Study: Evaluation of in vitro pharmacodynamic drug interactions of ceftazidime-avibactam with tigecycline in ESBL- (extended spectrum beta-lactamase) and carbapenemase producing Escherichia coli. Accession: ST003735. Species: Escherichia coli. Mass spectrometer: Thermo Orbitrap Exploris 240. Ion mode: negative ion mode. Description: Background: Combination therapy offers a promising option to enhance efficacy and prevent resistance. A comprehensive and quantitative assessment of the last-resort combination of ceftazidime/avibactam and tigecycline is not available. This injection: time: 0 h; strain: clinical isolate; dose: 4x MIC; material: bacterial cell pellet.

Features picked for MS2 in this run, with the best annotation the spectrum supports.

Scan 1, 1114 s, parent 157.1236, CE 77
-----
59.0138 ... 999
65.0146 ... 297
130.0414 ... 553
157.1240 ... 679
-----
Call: Ion C9H17O2-, likely [M-H]- of C9H18O2; structure open.
Peaks:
- 157.1240 precursor
- 59.0138 C2H3O2-

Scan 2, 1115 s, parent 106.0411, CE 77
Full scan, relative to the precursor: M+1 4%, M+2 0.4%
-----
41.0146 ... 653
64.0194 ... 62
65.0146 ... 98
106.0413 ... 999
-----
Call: Ion C5H4N3-, likely [M-H]- of C5H5N3; structure open.
Ranked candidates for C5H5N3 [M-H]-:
- 5-ethynyl-1H-imidazol-2-amine, C#Cc1cnc(N)[nH]1: 0.10
- CC(CC#N)=NC#N (in silico): 0.04
- something else: 0.86
Peaks:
- 106.0413 precursor
- 65.0146 C3HN2-
- 64.0194 C4H2N-

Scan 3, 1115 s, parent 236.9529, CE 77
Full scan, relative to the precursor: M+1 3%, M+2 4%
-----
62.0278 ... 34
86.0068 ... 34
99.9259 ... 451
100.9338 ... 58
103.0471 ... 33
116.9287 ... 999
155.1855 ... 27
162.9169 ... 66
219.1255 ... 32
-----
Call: No annotation.

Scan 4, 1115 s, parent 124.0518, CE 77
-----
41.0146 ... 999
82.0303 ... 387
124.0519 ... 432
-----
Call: Composition C5H6N3O-; not identified further.
Peaks:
- 124.0519 precursor
- 82.0303 C4H4NO-

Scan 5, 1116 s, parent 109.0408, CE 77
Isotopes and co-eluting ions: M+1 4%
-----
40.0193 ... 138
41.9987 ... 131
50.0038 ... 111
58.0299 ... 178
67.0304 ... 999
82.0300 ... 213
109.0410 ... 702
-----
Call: Ion C5H5N2O-, likely [M-H]- of C5H6N2O; structure open.
Ranked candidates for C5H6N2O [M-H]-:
- N-[(Z)-2-cyanoethenyl]acetamide, CC(=O)NC=CC#N: 0.30
- N-(1-cyanoethenyl)acetamide, C=C(C#N)NC(C)=O: 0.08
- something else: 0.62
Peaks:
- 109.0410 precursor
- 82.0300 C4H4NO-
- 67.0304 C3H3N2-
- 50.0038 C3N-
- 41.9987 CNO-
- 40.0193 C2H2N-

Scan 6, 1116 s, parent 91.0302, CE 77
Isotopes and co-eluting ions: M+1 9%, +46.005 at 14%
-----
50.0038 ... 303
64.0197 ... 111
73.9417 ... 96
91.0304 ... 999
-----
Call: Ion C5H3N2-, likely [M-H]- of C5H4N2; structure open.
Ranked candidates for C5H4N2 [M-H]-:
- Pyrrole-2-carbonitrile, N#Cc1ccc[nH]1: 0.26
- 1H-pyrrole-3-carbonitrile, N#Cc1cc[nH]c1: 0.09
- 5-azabicyclo[2.1.0]pent-1-ene-2-carbonitrile, N#CC1=C2NC2C1: 0.03
- something else: 0.62
Peaks:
- 91.0304 precursor
- 64.0197 C4H2N-
- 50.0038 C3N-

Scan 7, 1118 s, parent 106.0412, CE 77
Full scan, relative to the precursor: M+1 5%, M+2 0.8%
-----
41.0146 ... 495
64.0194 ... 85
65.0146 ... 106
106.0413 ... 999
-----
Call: Ion C5H4N3-, likely [M-H]- of C5H5N3; structure open.
Ranked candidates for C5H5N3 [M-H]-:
- 5-ethynyl-1H-imidazol-2-amine, C#Cc1cnc(N)[nH]1: 0.10
- CC(CC#N)=NC#N (in silico): 0.04
- something else: 0.86
Peaks:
- 106.0413 precursor
- 65.0146 C3HN2-
- 64.0194 C4H2N-

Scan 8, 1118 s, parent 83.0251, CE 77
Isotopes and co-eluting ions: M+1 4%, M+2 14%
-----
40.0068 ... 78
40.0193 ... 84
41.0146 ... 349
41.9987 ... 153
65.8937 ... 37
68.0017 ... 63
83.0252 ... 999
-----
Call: Composition C3H3N2O-; not identified further.
Peaks:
- 83.0252 precursor
- 68.0017 C2N2O-•
- 41.9987 CNO-
- 40.0193 C2H2N-

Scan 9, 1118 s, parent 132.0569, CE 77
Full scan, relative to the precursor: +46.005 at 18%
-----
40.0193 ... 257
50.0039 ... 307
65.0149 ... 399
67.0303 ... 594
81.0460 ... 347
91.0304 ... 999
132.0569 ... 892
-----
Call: Composition C7H6N3-; not identified further.
Peaks:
- 132.0569 precursor
- 91.0304 C5H3N2-
- 67.0303 C3H3N2-
- 65.0149 C3HN2-
- 50.0039 C3N-
- 40.0193 C2H2N-

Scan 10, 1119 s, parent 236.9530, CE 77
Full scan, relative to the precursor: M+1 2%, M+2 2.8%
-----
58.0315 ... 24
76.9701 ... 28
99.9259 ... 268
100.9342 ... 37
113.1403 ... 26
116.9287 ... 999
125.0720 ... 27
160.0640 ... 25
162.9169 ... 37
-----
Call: Not annotated.

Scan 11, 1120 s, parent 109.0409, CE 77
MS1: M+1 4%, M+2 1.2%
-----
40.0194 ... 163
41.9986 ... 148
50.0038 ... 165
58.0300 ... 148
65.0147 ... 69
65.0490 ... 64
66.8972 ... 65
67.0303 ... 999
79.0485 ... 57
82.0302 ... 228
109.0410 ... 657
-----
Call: Ion C5H5N2O-, likely [M-H]- of C5H6N2O; structure open.
Ranked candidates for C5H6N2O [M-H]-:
- N-[(Z)-2-cyanoethenyl]acetamide, CC(=O)NC=CC#N: 0.30
- N-(1-cyanoethenyl)acetamide, C=C(C#N)NC(C)=O: 0.08
- something else: 0.62
Peaks:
- 109.0410 precursor
- 82.0302 C4H4NO-
- 67.0303 C3H3N2-
- 65.0147 C3HN2-
- 50.0038 C3N-
- 41.9986 CNO-
- 40.0194 C2H2N-

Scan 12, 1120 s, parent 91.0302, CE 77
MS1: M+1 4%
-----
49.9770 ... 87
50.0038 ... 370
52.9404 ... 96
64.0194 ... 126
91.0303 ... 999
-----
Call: Ion C5H3N2-, likely [M-H]- of C5H4N2; structure open.
Ranked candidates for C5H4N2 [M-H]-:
- Pyrrole-2-carbonitrile, N#Cc1ccc[nH]1: 0.26
- 1H-pyrrole-3-carbonitrile, N#Cc1cc[nH]c1: 0.07
- 4-isocyanobuta-1,3-dien-1-imine, [C-]#[N+]C=CC=C=N: 0.03
- something else: 0.64
Peaks:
- 91.0303 precursor
- 64.0194 C4H2N-
- 50.0038 C3N-

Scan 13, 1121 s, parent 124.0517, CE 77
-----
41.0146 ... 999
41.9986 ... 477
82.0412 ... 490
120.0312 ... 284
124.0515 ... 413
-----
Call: Ion C5H6N3O-, likely [M-H]- of C5H7N3O; structure open.
Ranked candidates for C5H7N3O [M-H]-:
- CC1=NC(=N)NC(=O)C1 (in silico): 0.06
- 6-amino-2-imino-3H-pyridin-4-ol, N=C1CC(O)=CC(N)=N1: 0.04
- something else: 0.90
Peaks:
- 124.0515 precursor
- 82.0412 C3H4N3-
- 41.9986 CNO-

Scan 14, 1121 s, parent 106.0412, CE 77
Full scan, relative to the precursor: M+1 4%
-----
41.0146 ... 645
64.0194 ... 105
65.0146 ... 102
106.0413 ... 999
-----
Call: Ion C5H4N3-, likely [M-H]- of C5H5N3; structure open.
Ranked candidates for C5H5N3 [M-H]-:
- 5-ethynyl-1H-imidazol-2-amine, C#Cc1cnc(N)[nH]1: 0.10
- CC(CC#N)=NC#N (in silico): 0.04
- something else: 0.86
Peaks:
- 106.0413 precursor
- 65.0146 C3HN2-
- 64.0194 C4H2N-

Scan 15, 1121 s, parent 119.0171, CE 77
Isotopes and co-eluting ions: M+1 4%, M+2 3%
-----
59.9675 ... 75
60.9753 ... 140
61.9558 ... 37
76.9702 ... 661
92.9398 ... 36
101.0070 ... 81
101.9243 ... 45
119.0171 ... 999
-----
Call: Best ion formula, uncertain: C4H7O2S-. Class: Sulfonyls.
Peaks:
- 119.0171 precursor
- 101.0070 C4H5OS-
- 76.9702 CHO2S-
- 60.9753 CHOS-

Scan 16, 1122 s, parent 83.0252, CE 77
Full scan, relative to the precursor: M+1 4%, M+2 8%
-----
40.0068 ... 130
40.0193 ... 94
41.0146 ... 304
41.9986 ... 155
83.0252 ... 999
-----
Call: Composition C3H3N2O-; not identified further.
Peaks:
- 83.0252 precursor
- 41.9986 CNO-
- 40.0193 C2H2N-

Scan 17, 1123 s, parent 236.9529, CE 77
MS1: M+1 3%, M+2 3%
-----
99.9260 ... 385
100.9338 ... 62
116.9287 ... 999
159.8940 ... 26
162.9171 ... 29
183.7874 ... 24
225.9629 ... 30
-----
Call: No annotation.

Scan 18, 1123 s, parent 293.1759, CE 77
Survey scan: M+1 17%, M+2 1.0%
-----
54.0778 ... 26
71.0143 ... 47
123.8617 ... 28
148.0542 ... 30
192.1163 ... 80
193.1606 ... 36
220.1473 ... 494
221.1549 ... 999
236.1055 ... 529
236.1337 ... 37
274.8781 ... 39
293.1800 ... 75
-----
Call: No confident match or formula.

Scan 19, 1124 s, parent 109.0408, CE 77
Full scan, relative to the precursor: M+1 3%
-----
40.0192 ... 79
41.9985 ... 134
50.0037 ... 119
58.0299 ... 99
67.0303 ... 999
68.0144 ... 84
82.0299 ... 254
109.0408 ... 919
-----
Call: Ion C5H5N2O-, likely [M-H]- of C5H6N2O; structure open.
Ranked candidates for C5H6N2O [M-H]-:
- N-[(Z)-2-cyanoethenyl]acetamide, CC(=O)NC=CC#N: 0.30
- N-(1-cyanoethenyl)acetamide, C=C(C#N)NC(C)=O: 0.08
- something else: 0.62
Peaks:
- 109.0408 precursor
- 82.0299 C4H4NO-
- 68.0144 C3H2NO-
- 67.0303 C3H3N2-
- 50.0037 C3N-
- 41.9985 CNO-
- 40.0192 C2H2N-

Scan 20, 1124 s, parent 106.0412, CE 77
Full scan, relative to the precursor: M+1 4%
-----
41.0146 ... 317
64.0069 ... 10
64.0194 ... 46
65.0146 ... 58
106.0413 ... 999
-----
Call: Ion C5H4N3-, likely [M-H]- of C5H5N3; structure open.
Ranked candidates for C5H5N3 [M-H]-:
- 5-ethynyl-1H-imidazol-2-amine, C#Cc1cnc(N)[nH]1: 0.10
- CC(CC#N)=NC#N (in silico): 0.04
- something else: 0.86
Peaks:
- 106.0413 precursor
- 65.0146 C3HN2-
- 64.0194 C4H2N-

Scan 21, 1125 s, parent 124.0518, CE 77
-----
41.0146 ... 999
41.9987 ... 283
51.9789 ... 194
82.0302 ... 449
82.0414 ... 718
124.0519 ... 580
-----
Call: Composition C5H6N3O-; not identified further.
Peaks:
- 124.0519 precursor
- 82.0414 C3H4N3-
- 82.0302 C4H4NO-
- 41.9987 CNO-

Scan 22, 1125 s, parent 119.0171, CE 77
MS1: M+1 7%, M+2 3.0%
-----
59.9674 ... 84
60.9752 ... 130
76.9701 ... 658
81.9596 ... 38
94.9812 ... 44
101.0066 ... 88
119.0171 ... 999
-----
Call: Best ion formula, uncertain: C4H7O2S-. Class: Sulfonyls.
Peaks:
- 119.0171 precursor
- 101.0066 C4H5OS-
- 76.9701 CHO2S-
- 60.9752 CHOS-
